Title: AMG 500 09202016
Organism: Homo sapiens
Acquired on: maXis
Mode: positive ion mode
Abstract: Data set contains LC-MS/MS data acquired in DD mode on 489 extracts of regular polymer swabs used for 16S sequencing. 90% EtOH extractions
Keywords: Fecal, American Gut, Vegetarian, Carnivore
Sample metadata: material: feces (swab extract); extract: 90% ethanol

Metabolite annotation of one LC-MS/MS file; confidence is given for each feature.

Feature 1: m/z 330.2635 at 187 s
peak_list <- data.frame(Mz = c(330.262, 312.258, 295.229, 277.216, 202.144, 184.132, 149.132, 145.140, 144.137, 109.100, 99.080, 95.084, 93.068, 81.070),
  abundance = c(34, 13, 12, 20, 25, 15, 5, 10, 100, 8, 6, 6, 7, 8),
  annotation = c("C18H36NO4+ (precursor)", NA, NA, "C18H29O2+", "C10H20NO3+", "C10H18NO2+", "C11H17+", NA, "C8H18NO+", "C8H13+", "C6H11O+", NA, NA, "C6H9+"))
Identity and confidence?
The ion is C18H36NO4+. (p = 0.98)

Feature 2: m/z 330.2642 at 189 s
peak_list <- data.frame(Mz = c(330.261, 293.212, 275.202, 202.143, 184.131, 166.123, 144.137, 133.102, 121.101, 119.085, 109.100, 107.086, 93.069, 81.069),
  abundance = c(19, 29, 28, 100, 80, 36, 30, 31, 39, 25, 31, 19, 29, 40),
  annotation = c("C18H36NO4+ (precursor)", NA, NA, "C10H20NO3+", NA, NA, "C8H18NO+", NA, "C9H13+", "C9H11+", "C8H13+", "C8H11+", "C7H9+", "C6H9+"))
What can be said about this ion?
The ion is C18H36NO4+. (p = 0.97)

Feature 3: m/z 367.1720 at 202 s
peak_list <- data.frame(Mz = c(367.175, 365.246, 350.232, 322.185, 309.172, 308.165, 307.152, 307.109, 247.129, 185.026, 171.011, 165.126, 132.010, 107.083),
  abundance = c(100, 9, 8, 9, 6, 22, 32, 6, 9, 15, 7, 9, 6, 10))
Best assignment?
Unassigned.

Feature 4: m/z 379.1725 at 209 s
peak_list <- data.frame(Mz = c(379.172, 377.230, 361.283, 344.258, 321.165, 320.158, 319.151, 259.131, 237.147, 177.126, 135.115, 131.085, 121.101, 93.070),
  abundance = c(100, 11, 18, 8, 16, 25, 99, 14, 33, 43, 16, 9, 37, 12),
  annotation = c("C18H28NaO7+ (precursor)", NA, NA, NA, "C16H26NaO5+", "C16H25NaO5+•", "C16H24NaO5+", "C16H19O3+", "C14H21O3+", "C12H17O+", NA, "C10H11+", "C9H13+", "C7H9+"))
Identity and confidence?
C18H28NaO7+; most likely C18H28O7 as [M+Na]+. No structure assigned. Likely class: Carboxylic acids and derivatives. (p = 0.93)

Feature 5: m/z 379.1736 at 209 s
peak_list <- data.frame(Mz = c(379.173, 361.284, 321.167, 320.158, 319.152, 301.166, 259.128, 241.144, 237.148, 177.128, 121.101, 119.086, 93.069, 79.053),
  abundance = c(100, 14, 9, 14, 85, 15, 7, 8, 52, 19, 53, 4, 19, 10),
  annotation = c("C18H28NaO7+ (precursor)", NA, NA, NA, "C18H23O5+", NA, NA, NA, "C14H21O3+", NA, "C9H13+", "C9H11+", "C7H9+", "C6H7+"))
Annotation?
C18H28NaO7+; most likely C18H28O7 as [M+Na]+. No structure assigned. Likely class: Carboxylic acids and derivatives. (p = 0.98)

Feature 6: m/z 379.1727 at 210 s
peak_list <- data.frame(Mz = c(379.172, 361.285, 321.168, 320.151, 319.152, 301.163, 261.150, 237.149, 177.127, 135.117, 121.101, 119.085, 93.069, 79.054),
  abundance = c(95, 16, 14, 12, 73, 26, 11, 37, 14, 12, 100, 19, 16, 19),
  annotation = c("C18H28NaO7+ (precursor)", NA, "C18H25O5+", NA, "C18H23O5+", "C15H25O6+", NA, NA, "C12H17O+", "C10H15+", "C9H13+", "C9H11+", "C7H9+", "C6H7+"))
Identity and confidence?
C18H28NaO7+; most likely C18H28O7 as [M+Na]+. No structure assigned. Likely class: Carboxylic acids and derivatives. (p = 0.96)

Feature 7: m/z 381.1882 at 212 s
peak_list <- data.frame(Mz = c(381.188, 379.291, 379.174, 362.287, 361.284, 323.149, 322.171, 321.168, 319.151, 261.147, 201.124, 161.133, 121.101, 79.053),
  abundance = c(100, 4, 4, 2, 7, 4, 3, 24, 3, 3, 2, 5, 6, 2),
  annotation = c("C18H30NaO7+ (precursor)", NA, NA, NA, NA, NA, NA, "C18H25O5+", "C16H24NaO5+", "C16H21O3+", "C12H18NaO+", NA, "C9H13+", "C6H7+"))
Annotation?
C18H30NaO7+; most likely C18H30O7 as [M+Na]+. No structure assigned. Likely class: Carboxylic acids and derivatives. (p = 0.94).
Structure candidates for C18H30O7 [M+Na]+, most likely first: 2-[6-(2,4-diacetyloxybutyl)-3-methyloxan-2-yl]ethyl acetate, CC(=O)OCCC(CC1CCC(C)C(CCOC(C)=O)O1)OC(C)=O, p=0.18; other, p=0.82

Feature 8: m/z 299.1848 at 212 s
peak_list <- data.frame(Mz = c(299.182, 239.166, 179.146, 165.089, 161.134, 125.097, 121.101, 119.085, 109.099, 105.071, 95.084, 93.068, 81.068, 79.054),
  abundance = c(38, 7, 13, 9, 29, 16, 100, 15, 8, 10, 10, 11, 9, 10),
  annotation = c("C16H27O5+ (precursor)", NA, NA, NA, NA, NA, "C9H13+", "C9H11+", NA, NA, NA, NA, NA, "C6H7+"))
Best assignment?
The ion is C16H27O5+. (p = 0.98)

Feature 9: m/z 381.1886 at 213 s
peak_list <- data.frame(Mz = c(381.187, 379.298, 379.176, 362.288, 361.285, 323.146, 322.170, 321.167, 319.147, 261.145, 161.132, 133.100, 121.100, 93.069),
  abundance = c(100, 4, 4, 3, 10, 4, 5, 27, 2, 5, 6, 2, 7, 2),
  annotation = c("C18H30NaO7+ (precursor)", NA, NA, NA, NA, "C15H24NaO6+", NA, "C16H26NaO5+", NA, "C14H22NaO3+", "C12H17+", "C10H13+", "C9H13+", "C7H9+"))
Annotation?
C18H30NaO7+; most likely C18H30O7 as [M+Na]+. No structure assigned. Likely class: Carboxylic acids and derivatives. (p = 0.94).
Structure candidates for C18H30O7 [M+Na]+, most likely first: 2-[6-(2,4-diacetyloxybutyl)-3-methyloxan-2-yl]ethyl acetate, CC(=O)OCCC(CC1CCC(C)C(CCOC(C)=O)O1)OC(C)=O, p=0.18; other, p=0.82

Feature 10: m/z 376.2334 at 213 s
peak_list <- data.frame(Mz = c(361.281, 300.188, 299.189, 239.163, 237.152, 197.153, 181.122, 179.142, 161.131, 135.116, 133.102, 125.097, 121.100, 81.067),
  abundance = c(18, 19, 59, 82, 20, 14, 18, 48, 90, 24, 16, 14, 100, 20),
  annotation = c(NA, NA, NA, "C14H23O3+", NA, "C12H21O2+", "C11H17O2+", "C12H19O+", "C12H17+", "C10H15+", NA, NA, "C9H13+", NA))
Best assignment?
C18H34NO7+; most likely C18H30O7 as [M+NH4]+. No structure assigned. (p = 0.94)

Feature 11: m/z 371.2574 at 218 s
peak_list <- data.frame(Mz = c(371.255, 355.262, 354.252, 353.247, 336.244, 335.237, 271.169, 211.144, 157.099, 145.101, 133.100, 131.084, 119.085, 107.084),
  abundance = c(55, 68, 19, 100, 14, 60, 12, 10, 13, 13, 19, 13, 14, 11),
  annotation = c("C24H35O3+ (precursor)", NA, NA, "C24H33O2+", "C24H32O+•", "C24H31O+", "C18H23O2+", NA, NA, "C11H13+", "C10H13+", "C10H11+", "C9H11+", "C8H11+"))
What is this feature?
The ion is C24H35O3+. (p = 1.00)

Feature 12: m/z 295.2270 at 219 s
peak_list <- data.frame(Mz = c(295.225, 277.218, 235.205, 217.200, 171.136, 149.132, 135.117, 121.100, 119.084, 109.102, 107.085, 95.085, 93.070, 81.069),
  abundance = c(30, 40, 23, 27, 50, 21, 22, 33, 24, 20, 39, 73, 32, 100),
  annotation = c("C18H31O3+ (precursor)", NA, "C16H27O+", NA, "C10H19O2+", "C11H17+", "C10H15+", NA, NA, "C8H13+", "C8H11+", "C7H11+", "C7H9+", "C6H9+"))
What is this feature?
The ion is C18H31O3+. (p = 1.00)

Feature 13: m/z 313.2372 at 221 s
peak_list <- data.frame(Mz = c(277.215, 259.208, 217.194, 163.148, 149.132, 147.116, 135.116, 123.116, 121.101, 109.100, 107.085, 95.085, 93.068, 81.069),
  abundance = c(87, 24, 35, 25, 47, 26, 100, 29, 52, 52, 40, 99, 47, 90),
  annotation = c("C18H29O2+", NA, "C16H25+", "C12H19+", "C11H17+", "C11H15+", "C10H15+", "C9H15+", "C9H13+", "C8H13+", "C8H11+", "C7H11+", "C7H9+", "C6H9+"))
Annotation?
The ion is C18H33O4+. (p = 1.00)

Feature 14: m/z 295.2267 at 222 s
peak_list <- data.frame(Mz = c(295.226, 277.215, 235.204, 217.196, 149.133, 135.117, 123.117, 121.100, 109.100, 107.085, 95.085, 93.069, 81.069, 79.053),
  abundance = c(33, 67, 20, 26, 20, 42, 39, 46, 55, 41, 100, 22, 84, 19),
  annotation = c("C18H31O3+ (precursor)", "C18H29O2+", NA, NA, "C11H17+", "C10H15+", "C9H15+", "C9H13+", "C8H13+", "C8H11+", "C7H11+", "C7H9+", "C6H9+", "C6H7+"))
What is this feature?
The ion is C18H31O3+. (p = 1.00)

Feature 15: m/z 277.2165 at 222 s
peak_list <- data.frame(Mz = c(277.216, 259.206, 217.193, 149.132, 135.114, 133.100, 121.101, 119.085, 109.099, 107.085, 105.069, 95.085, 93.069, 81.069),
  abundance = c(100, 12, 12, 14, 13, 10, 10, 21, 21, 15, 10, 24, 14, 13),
  annotation = c("C18H29O2+ (precursor)", NA, NA, "C11H17+", NA, "C10H13+", "C9H13+", "C9H11+", NA, "C8H11+", "C8H9+", "C7H11+", "C7H9+", "C6H9+"))
What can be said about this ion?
The ion is C18H29O2+. (p = 1.00)

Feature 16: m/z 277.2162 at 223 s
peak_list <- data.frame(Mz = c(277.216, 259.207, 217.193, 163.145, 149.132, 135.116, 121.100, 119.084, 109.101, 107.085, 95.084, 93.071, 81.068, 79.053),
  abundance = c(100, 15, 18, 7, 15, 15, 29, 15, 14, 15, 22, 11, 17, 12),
  annotation = c("C18H29O2+ (precursor)", NA, "C16H25+", NA, "C11H17+", "C10H15+", "C9H13+", "C9H11+", "C8H13+", "C8H11+", NA, NA, NA, "C6H7+"))
What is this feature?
The ion is C18H29O2+. (p = 1.00)

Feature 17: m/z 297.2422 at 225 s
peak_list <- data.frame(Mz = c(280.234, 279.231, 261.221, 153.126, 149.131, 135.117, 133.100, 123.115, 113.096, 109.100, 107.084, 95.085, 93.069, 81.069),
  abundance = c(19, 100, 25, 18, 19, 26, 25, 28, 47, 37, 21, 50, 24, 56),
  annotation = c(NA, "C18H31O2+", NA, "C10H17O+", "C11H17+", "C10H15+", "C10H13+", NA, "C7H13O+", NA, NA, "C7H11+", "C7H9+", "C6H9+"))
Which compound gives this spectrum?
The ion is C18H33O3+. (p = 1.00)

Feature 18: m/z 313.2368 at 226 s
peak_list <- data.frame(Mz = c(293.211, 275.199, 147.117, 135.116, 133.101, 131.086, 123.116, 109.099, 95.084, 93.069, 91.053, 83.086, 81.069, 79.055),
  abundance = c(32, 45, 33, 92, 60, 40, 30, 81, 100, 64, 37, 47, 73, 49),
  annotation = c(NA, NA, NA, "C10H15+", "C10H13+", "C10H11+", "C9H15+", NA, "C7H11+", "C7H9+", "C7H7+", "C6H11+", "C6H9+", "C6H7+"))
Best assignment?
The ion is C18H33O4+. (p = 0.97)

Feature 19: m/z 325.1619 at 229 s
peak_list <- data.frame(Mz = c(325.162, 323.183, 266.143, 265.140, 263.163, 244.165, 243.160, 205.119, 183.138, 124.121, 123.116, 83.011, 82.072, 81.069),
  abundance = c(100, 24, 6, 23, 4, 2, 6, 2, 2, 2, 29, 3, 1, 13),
  annotation = c("C15H26NaO6+ (precursor)", NA, NA, "C13H22NaO4+", NA, NA, NA, "C11H18NaO2+", "C11H19O2+", NA, "C9H15+", "C2H4NaO2+", NA, "C6H9+"))
Which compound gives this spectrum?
C15H26NaO6+; most likely C15H26O6 as [M+Na]+. No structure assigned. (p = 0.97).
Structure candidates for C15H26O6 [M+Na]+, most likely first: 2,2-bis(acetyloxymethyl)heptyl acetate, CCCCCC(COC(C)=O)(COC(C)=O)COC(C)=O, p=0.08; (3,6-diacetyloxy-2,4-dimethylheptyl) acetate, CC(=O)OCC(C)C(OC(C)=O)C(C)CC(C)OC(C)=O, p=0.08; other, p=0.84

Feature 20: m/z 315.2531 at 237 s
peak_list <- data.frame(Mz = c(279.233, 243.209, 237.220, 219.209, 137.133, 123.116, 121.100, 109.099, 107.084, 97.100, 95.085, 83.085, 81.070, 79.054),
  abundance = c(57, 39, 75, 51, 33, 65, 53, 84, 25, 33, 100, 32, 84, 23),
  annotation = c(NA, "C18H27+", "C16H29O+", "C16H27+", NA, "C9H15+", "C9H13+", NA, "C8H11+", "C7H13+", "C7H11+", "C6H11+", "C6H9+", "C6H7+"))
Which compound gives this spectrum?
The ion is C18H35O4+. (p = 1.00)

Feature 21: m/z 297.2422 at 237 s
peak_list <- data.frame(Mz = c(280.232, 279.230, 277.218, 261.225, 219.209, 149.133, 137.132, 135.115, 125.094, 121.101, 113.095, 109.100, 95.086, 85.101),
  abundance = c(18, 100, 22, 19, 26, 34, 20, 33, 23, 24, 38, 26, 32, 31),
  annotation = c(NA, "C18H31O2+", NA, NA, "C16H27+", NA, "C10H17+", NA, NA, "C9H13+", NA, "C8H13+", "C7H11+", "C6H13+"))
Best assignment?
The ion is C18H33O3+. (p = 1.00)

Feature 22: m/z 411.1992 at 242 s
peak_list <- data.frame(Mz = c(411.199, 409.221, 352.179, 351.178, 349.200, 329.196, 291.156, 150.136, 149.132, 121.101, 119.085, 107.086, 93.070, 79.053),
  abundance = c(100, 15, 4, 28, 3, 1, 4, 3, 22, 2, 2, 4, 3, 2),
  annotation = c("C19H32NaO8+ (precursor)", NA, NA, "C19H27O6+", NA, "C17H29O6+", "C15H24NaO4+", NA, "C11H17+", "C9H13+", "C9H11+", NA, "C7H9+", "C6H7+"))
Identity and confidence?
C19H32NaO8+; most likely C19H32O8 as [M+Na]+. No structure assigned. Likely class: Carboxylic acids and derivatives. (p = 0.99)

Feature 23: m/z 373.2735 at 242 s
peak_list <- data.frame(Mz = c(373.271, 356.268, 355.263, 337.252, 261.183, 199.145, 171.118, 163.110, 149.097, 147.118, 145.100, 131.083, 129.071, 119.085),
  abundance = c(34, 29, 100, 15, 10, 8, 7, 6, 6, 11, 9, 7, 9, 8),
  annotation = c("C24H37O3+ (precursor)", NA, "C24H35O2+", "C24H33O+", "C17H25O2+", NA, NA, "C11H15O+", NA, NA, "C11H13+", NA, NA, "C9H11+"))
Best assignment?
The ion is C24H37O3+. Likely class: Steroids and steroid derivatives. (p = 1.00)

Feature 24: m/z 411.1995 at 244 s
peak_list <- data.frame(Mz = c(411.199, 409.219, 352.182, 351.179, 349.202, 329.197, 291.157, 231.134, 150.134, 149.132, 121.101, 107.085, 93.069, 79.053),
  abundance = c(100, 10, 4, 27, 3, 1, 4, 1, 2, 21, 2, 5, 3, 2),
  annotation = c("C19H32NaO8+ (precursor)", NA, NA, "C19H27O6+", NA, NA, "C17H23O4+", "C13H20NaO2+", NA, "C11H17+", "C9H13+", "C8H11+", "C7H9+", "C6H7+"))
Best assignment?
C19H32NaO8+; most likely C19H32O8 as [M+Na]+. No structure assigned. Likely class: Carboxylic acids and derivatives. (p = 0.99)

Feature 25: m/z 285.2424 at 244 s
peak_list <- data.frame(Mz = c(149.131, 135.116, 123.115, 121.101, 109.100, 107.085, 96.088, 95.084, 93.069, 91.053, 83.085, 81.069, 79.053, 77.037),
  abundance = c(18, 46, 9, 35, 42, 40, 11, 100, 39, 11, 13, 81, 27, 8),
  annotation = c("C11H17+", "C10H15+", NA, "C9H13+", "C8H13+", "C8H11+", NA, "C7H11+", "C7H9+", NA, "C6H11+", "C6H9+", "C6H7+", "C6H5+"))
Which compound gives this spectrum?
The ion is C17H33O3+. (p = 0.99)

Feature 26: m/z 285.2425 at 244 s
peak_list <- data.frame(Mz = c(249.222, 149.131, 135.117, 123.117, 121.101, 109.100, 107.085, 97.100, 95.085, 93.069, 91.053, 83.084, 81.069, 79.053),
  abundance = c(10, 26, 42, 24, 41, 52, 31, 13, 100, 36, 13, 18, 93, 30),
  annotation = c(NA, "C11H17+", "C10H15+", "C9H15+", "C9H13+", "C8H13+", "C8H11+", "C7H13+", "C7H11+", "C7H9+", "C7H7+", "C6H11+", "C6H9+", "C6H7+"))
Which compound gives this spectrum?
The ion is C17H33O3+. (p = 0.99)

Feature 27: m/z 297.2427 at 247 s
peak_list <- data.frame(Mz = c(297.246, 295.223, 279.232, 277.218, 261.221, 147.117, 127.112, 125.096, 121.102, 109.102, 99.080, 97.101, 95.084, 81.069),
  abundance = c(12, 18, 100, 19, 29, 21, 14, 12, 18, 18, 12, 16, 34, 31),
  annotation = c(NA, NA, "C18H31O2+", NA, NA, "C11H15+", NA, "C8H13O+", NA, NA, "C6H11O+", "C7H13+", NA, "C6H9+"))
Identity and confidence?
The ion is C18H33O3+. (p = 1.00)

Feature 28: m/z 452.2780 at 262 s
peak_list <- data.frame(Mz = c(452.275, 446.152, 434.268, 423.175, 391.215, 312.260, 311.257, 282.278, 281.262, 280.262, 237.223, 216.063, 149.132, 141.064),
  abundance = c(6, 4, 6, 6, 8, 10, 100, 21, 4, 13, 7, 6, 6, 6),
  annotation = c("C21H43NO7P+ (precursor)", NA, NA, NA, NA, NA, "C19H35O3+", "C18H36NO+", NA, "C18H34NO+", NA, "C5H15NO6P+", "C11H17+", NA))
Which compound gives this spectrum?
Level 3: LPE 16:1 | C21H42NO7P | [M+H]+. Double-bond position and branching are not determined.

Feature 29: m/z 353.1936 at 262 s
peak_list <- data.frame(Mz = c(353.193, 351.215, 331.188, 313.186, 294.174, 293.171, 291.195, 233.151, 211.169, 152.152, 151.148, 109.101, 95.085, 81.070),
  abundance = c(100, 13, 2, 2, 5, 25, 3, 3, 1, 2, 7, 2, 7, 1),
  annotation = c("C17H30NaO6+ (precursor)", NA, NA, NA, NA, "C15H26NaO4+", NA, "C13H22NaO2+", "C13H23O2+", NA, "C11H19+", "C8H13+", "C7H11+", "C6H9+"))
Identity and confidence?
C17H30NaO6+; most likely C17H30O6 as [M+Na]+. No structure assigned. (p = 0.98).
Structure candidates for C17H30O6 [M+Na]+, most likely first: (3,7-diacetyloxy-2,8-dimethylnonan-5-yl) acetate, CC(=O)OC(CC(OC(C)=O)C(C)C)CC(OC(C)=O)C(C)C, p=0.11; 2,2-bis(acetyloxymethyl)nonyl acetate, CCCCCCCC(COC(C)=O)(COC(C)=O)COC(C)=O, p=0.11; other, p=0.78

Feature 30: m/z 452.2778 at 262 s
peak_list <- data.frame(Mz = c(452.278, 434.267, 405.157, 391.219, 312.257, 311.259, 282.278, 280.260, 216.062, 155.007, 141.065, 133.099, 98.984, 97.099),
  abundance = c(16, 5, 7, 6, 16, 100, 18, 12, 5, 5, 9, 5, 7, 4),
  annotation = c("C21H43NO7P+ (precursor)", NA, NA, NA, NA, NA, "C18H36NO+", NA, "C5H15NO6P+", NA, NA, NA, "H4O4P+", NA))
Best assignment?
Level 3: LPE 16:1 | C21H42NO7P | [M+H]+. Double-bond position and branching are not determined.
